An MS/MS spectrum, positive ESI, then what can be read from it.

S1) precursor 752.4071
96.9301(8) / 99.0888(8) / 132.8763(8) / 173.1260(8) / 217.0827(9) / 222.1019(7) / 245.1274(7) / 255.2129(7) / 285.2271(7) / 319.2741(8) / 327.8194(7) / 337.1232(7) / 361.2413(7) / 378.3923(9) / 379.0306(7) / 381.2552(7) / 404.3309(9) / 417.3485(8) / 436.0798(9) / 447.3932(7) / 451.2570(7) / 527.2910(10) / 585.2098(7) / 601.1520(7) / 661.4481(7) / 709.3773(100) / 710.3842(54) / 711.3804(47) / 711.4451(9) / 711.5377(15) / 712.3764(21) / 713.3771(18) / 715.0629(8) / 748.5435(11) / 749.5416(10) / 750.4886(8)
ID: Precursor ion composition C41H51FN9O4+; no structure assigned. Elutes at 575 s.
Peak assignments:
  217.0827 = C9H9N6O+
  222.1019 = C14H12N3+
  255.2129 = C16H28FO+
  709.3773 = C40H48FN7O4+•
  710.3842 = C40H49FN7O4+
  711.3804 = C39H48FN8O4+
  712.3764 = C38H47FN9O4+

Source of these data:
Sample origin: Mus musculus
MS platform: maXis
Method: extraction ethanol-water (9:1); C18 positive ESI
Sex: female
Health: healthy
Genotype: germ free
Extract: ethanol-water (9:1)
Study: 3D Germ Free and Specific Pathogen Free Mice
